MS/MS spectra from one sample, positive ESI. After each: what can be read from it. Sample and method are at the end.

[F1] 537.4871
strong	251.237 [C17H31O+], 269.247 [C17H33O2+]
medium	81.070 [C6H9+], 83.085 [C6H11+], 95.086 [C7H11+], 97.101 [C7H13+], 121.101 [C9H13+], 125.096 [C8H13O+], 135.117 [C10H15+], 139.111 [C9H15O+], 149.132 [C11H17+], 233.227 [C17H29+], 252.240, 270.252
Composition C34H65O4+; not identified further. Confidence 1.00. RT 15.4 min.

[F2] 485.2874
strong	313.274 [C19H37O3+]
medium	98.985, 314.278
weak	71.085, 83.086, 85.101, 95.085, 109.103, 155.010 [C3H8O5P+], 173.023, 449.265 [C22H42O7P+ (2 H2O lost)]
[M+H]+ of LPG 16:0, C22H45O9P; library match, given at the level the spectrum supports. RT 11.6 min.

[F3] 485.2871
strong	313.274 [C19H37O3+]
medium	98.984, 314.277
weak	71.086, 81.070, 83.085, 85.102, 95.085, 109.102 [C8H13+], 155.011 [C3H8O5P+], 173.021 [C3H10O6P+], 247.060, 393.244, 449.263
C22H45O9P, seen as [M+H]+: LPG 16:0. RT 11.6 min.

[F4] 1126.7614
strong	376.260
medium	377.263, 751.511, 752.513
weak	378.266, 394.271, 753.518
Unknown. RT 9.5 min.

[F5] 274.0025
strong	240.968 [C9H7NOS3+•], 255.992 [C10H10NOS3+ (H2O lost)], 274.002 [C10H12NO2S3+ precursor]
medium	181.002 [C8H7NS2+•], 184.996 [C7H7NOS2+•], 198.005 [C8H8NOS2+ (C2H4OS lost)], 215.961 [C7H6NOS3+ (C3H6O lost)], 216.968 [C7H7NOS3+•], 231.991 [C8H10NOS3+ (C2H2O lost)], 239.961 [C9H6NOS3+ (CH6O lost)], 241.970, 242.965, 256.994
weak	183.989 [C7H6NOS2+ (C3H6OS lost)]
Putatively 7-hydroxy-5,8-bis(methylsulanyl)-4H-1,4-benzothiazin-3-one (C10H11NO2S3, [M+H]+): CSc1cc(O)c(SC)c2c1NC(=O)CS2. RT 6.7 min.

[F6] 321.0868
strong	247.087 [C16H11N2O+ (C2H2O3 lost)]
medium	248.090, 303.076 [C18H11N2O3+ (H2O lost)], 321.087 [C18H13N2O4+ precursor]
weak	219.093, 257.071 [C17H9N2O+ (CH2O2 + H2O lost)], 275.082 [C17H11N2O2+ (CH2O2 lost)], 304.080
C18H13N2O4+; most likely C18H12N2O4 as [M+H]+. No structure assigned. Confidence 0.73. RT 7.7 min.

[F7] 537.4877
strong	251.237 [C17H31O+], 269.247 [C17H33O2+]
medium	81.070 [C6H9+], 83.085 [C6H11+], 95.086 [C7H11+], 97.101 [C7H13+], 121.101 [C9H13+], 135.117 [C10H15+], 149.132 [C11H17+], 233.227 [C17H29+], 252.241, 270.251
weak	125.096 [C8H13O+], 139.113 [C9H15O+]
Composition C34H65O4+; not identified further. Confidence 1.00. RT 15.4 min.

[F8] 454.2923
strong	313.274 [C19H37O3+]
medium	282.281, 314.278, 436.282 [C21H43NO6P+ (H2O lost)], 454.294 [C21H45NO7P+ precursor]
weak	95.085 [C7H11+], 98.984 [H4O4P+], 216.062 [C5H15NO6P+], 243.132, 393.240 [C19H38O6P+ (C2H7NO lost)]
Level 3: LPE 16:0 | C21H44NO7P | [M+H]+. RT 11.6 min.

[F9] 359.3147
strong	95.085 [C7H11+], 267.268 [C18H35O+ (C3H8O3 lost)], 341.305 [C21H41O3+ (H2O lost)]
medium	71.085 [C5H11+], 81.070 [C6H9+], 83.085 [C6H11+], 85.101 [C6H13+], 97.101 [C7H13+], 109.101 [C8H13+], 111.117 [C8H15+], 123.117 [C9H15+], 137.132 [C10H17+], 268.271, 342.308
Lipid MG 18:0 (C21H42O4, [M+H]+), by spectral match. RT 16.2 min.

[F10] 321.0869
strong	247.087 [C16H11N2O+ (C2H2O3 lost)], 321.087 [C18H13N2O4+ precursor]
medium	248.090, 303.077 [C18H11N2O3+ (H2O lost)]
weak	257.070 [C17H9N2O+ (CH2O2 + H2O lost)], 275.082 [C17H11N2O2+ (CH2O2 lost)], 304.081
C18H13N2O4+; most likely C18H12N2O4 as [M+H]+. No structure assigned. Confidence 0.73. RT 7.5 min.

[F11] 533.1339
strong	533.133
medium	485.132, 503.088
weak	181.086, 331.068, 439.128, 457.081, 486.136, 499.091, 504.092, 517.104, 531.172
No annotation. RT 8.1 min.

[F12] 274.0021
strong	240.969 [C9H7NOS3+•], 255.992 [C10H10NOS3+ (H2O lost)], 274.003 [C10H12NO2S3+ precursor]
medium	178.986 [C8H5NS2+•], 181.001 [C8H7NS2+•], 184.996 [C7H7NOS2+•], 198.005, 212.974 [C8H7NS3+•], 215.962, 216.969 [C7H7NOS3+•], 231.991 [C8H10NOS3+ (C2H2O lost)], 239.961 [C9H6NOS3+ (CH6O lost)], 256.994, 257.987
Level 2: 7-hydroxy-5,8-bis(methylsulanyl)-4H-1,4-benzothiazin-3-one | C10H11NO2S3 | [M+H]+ | CSc1cc(O)c(SC)c2c1NC(=O)CS2. RT 6.6 min.

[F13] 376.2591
strong	376.260 [C21H34N3O3+ precursor]
medium	209.129 [C11H17N2O2+], 292.202 [C16H26N3O2+ (C5H8O lost)], 302.186 [C17H24N3O2+ (C4H10O lost)]
weak	125.071 [C6H9N2O+], 126.055 [C6H8NO2+], 208.145 [C11H18N3O+], 210.132, 218.129 [C12H16N3O+], 219.113 [C12H15N2O2+], 275.176 [C16H23N2O2+], 276.179, 293.188 [C19H23N3+•], 303.189
Composition C21H34N3O3+; not identified further. Class: Benzene and substituted derivatives. Confidence 0.94. RT 9.4 min.

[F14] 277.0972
strong	259.086 [C17H11N2O+ (H2O lost)], 277.097 [C17H13N2O2+ precursor]
medium	204.082 [C15H10N+ (C2H3NO2 lost)], 260.090
weak	231.091 [C16H11N2+ (CH2O2 lost)], 259.173, 261.094
C17H13N2O2+; most likely C17H12N2O2 as [M+H]+. No structure assigned. Confidence 0.98. RT 8.5 min.

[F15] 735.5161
strong	563.503 [C36H67O4+]
medium	81.070 [C6H9+], 95.086 [C7H11+], 97.101 [C7H13+], 109.101 [C8H13+], 564.507, 592.538
weak	71.086 [C5H11+], 83.085 [C6H11+], 85.101 [C6H13+], 123.117 [C9H15+], 135.117 [C10H15+], 313.274 [C19H37O3+], 325.275 [C20H37O3+]
C39H76O10P+; most likely C39H75O10P as [M+H]+. No structure assigned. Confidence 0.98. RT 17.1 min.

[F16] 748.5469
strong	607.529 [C38H71O5+], 748.546 [C40H79NO9P+ precursor]
medium	95.086 [C7H11+], 109.101 [C8H13+], 353.306 [C22H41O3+], 608.528
weak	81.070 [C6H9+], 83.085 [C6H11+], 85.101 [C6H13+], 97.101 [C7H13+], 111.117 [C8H15+], 239.238 [C16H31O+], 313.276 [C22H35N+•], 329.270 [C22H35NO+•]
C40H79NO9P+; most likely C40H78NO9P as [M+H]+. No structure assigned. Confidence 0.91. RT 17.4 min.

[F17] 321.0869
strong	247.087 [C16H11N2O+ (C2H2O3 lost)]
medium	248.090, 303.077 [C18H11N2O3+ (H2O lost)], 321.087 [C18H13N2O4+ precursor]
weak	257.070, 275.082 [C17H11N2O2+ (CH2O2 lost)], 304.081
C18H13N2O4+; most likely C18H12N2O4 as [M+H]+. No structure assigned. Confidence 0.73. RT 7.7 min.

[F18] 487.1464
strong	487.146 [C21H21F2N8O2S+ precursor]
medium	393.139 [C19H15F2N8+ (C2H6O2S lost)], 457.099 [C19H15F2N8O2S+ (C2H6 lost)], 471.118 [C20H17F2N8O2S+ (CH4 lost)], 472.125 [C20H18F2N8O2S+•]
weak	411.093 [C18H13F2N8S+ (C3H8O2 lost)], 429.108 [C20H17F2N5O2S+•], 453.107 [C20H15F2N8OS+ (CH6O lost)], 458.103
Level 4: C21H20F2N8O2S | [M+H]+. RT 7.0 min.

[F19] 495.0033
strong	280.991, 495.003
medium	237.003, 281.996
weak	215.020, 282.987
No annotation. RT 9.6 min.

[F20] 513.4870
strong	239.237 [C16H31O+], 257.247 [C16H33O2+]
medium	85.101 [C6H13+], 95.085 [C7H11+], 240.240, 258.250, 275.259 [C16H35O3+]
weak	71.085 [C5H11+], 81.070 [C6H9+], 83.086 [C6H11+], 89.060, 97.101 [C7H13+], 109.101 [C8H13+], 123.117 [C9H15+]
Composition C32H65O4+; not identified further. Confidence 1.00. RT 15.8 min.

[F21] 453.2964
strong	70.029 [C3H4NO+], 159.077 [C6H11N2O3+]
medium	90.055 [C3H8NO2+], 141.066 [C6H9N2O2+], 364.249 [C21H34NO4+ (C3H7NO2 lost)], 435.285 [C24H39N2O5+ (H2O lost)]
weak	121.102 [C9H13+], 160.080, 346.240, 365.250, 453.294 [C24H41N2O6+ precursor]
Composition C24H41N2O6+; not identified further. Confidence 0.94. RT 11.2 min.

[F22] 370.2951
strong	90.055 [C3H8NO2+], 370.295 [C21H40NO4+ precursor]
medium	81.070 [C6H9+], 95.086 [C7H11+], 352.284 [C21H38NO3+ (H2O lost)]
weak	72.044 [C3H6NO+], 83.085 [C6H11+], 91.057, 93.070 [C7H9+], 97.101 [C7H13+], 109.101 [C8H13+], 121.102 [C9H13+], 334.275 [C21H36NO2+ (2 H2O lost)], 353.286
Composition C21H40NO4+; not identified further. Confidence 1.00. RT 10.5 min.

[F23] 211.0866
strong	169.076 [C11H9N2+ (C2H2O lost)], 193.076 [C13H9N2+ (H2O lost)], 211.087 [C13H11N2O+ precursor]
medium	167.061 [C11H7N2+ (C2H4O lost)]
weak	98.060, 115.054, 140.049, 142.065, 166.066 [C12H8N+ (CH3NO lost)], 168.067, 170.080, 185.073, 192.068, 194.079
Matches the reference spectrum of 1-acetyl beta carboline. Formula C13H10N2O, ion [M+H]+, structure CC(=O)c1nccc2c1[nH]c1ccccc12. RT 7.6 min.

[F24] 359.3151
strong	267.268 [C18H35O+ (C3H8O3 lost)], 341.305 [C21H41O3+ (H2O lost)]
medium	71.085 [C5H11+], 81.070 [C6H9+], 83.085 [C6H11+], 85.101 [C6H13+], 95.085 [C7H11+], 97.101 [C7H13+], 109.101 [C8H13+], 111.117 [C8H15+], 123.117 [C9H15+], 268.272, 285.279 [C18H37O2+ (C3H6O2 lost)], 342.309
C21H42O4, [M+H]+: MG 18:0 or an isomer (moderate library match). The spectrum gives chain length, not branching or attachment site. RT 16.2 min.

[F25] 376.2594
strong	376.259 [C21H34N3O3+ precursor]
medium	209.129 [C11H17N2O2+], 292.202 [C16H26N3O2+ (C5H8O lost)], 302.187 [C17H24N3O2+ (C4H10O lost)]
weak	125.071 [C6H9N2O+], 126.055 [C6H8NO2+], 191.118 [C11H15N2O+], 208.144 [C11H18N3O+], 218.129 [C12H16N3O+], 219.113 [C12H15N2O2+], 275.176 [C16H23N2O2+], 276.179, 293.189, 303.191
Composition C21H34N3O3+; not identified further. Confidence 0.94. RT 9.4 min.

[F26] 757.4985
strong	195.003 [C3H9NaO6P+]
medium	757.497 [C39H75NaO10P+ precursor]
weak	83.085, 95.085 [C7H11+], 109.101 [C8H13+], 176.993 [C3H7NaO5P+], 603.534 [C37H72NaO4+]
C39H75NaO10P+; most likely C39H75O10P as [M+Na]+. No structure assigned. Class: Glycerophospholipids. Confidence 0.98. RT 17.4 min.

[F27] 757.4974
strong	195.004 [C3H9NaO6P+]
medium	603.535 [C37H72NaO4+], 757.499 [C39H75NaO10P+ precursor]
weak	83.085 [C6H11+], 95.085 [C7H11+], 109.102 [C8H13+], 121.102 [C9H13+]
C39H75NaO10P+; most likely C39H75O10P as [M+Na]+. No structure assigned. Confidence 0.96. RT 17.3 min.

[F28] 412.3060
strong	90.055 [C3H8NO2+], 412.305 [C23H42NO5+ precursor]
medium	72.044 [C3H6NO+], 81.070 [C6H9+], 83.086 [C6H11+], 95.086 [C7H11+], 97.101 [C7H13+], 109.101 [C8H13+], 352.285 [C21H38NO3+ (C2H4O2 lost)], 370.295 [C21H40NO4+ (C2H2O lost)], 394.295 [C23H40NO4+ (H2O lost)]
weak	121.101 [C9H13+], 263.236 [C18H31O+], 395.300
Composition C23H42NO5+; not identified further. Confidence 0.99. RT 12.3 min.

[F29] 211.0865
strong	169.076 [C11H9N2+ (C2H2O lost)], 193.076 [C13H9N2+ (H2O lost)], 211.087 [C13H11N2O+ precursor]
medium	167.061 [C11H7N2+ (C2H4O lost)]
weak	70.065, 115.054, 140.050, 142.065, 166.065 [C12H8N+ (CH3NO lost)], 168.067, 170.079, 185.072 [C11H9N2O+ (C2H2 lost)], 192.069, 194.080
Neutral formula C13H10N2O ([M+H]+); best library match 1-acetyl beta carboline, SMILES CC(=O)c1nccc2c1[nH]c1ccccc12. RT 7.6 min.

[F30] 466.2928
strong	325.274 [C20H37O3+]
medium	294.280, 326.277, 448.281 [C22H43NO6P+ (H2O lost)], 466.292 [C22H45NO7P+ precursor]
weak	81.070 [C6H9+], 83.086 [C6H11+], 95.085 [C7H11+], 97.101 [C7H13+], 98.985 [H4O4P+], 121.101 [C9H13+], 155.011 [C3H8O5P+], 216.063 [C5H15NO6P+], 405.241 [C20H38O6P+ (C2H7NO lost)]
Level 3: LPE 17:1 | C22H44NO7P | [M+H]+. Double-bond position and branching are not determined. RT 11.4 min.

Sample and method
Species: Burkholderia
MS platform: impact
Run details: strain: Burkholderia cenocepacia C5424; medium: LB; extract: ethyl acetate; time: 24 h
Study: Burkholderia trimethoprim LB
Keywords: Burkholderia, Trimethoprim
MassIVE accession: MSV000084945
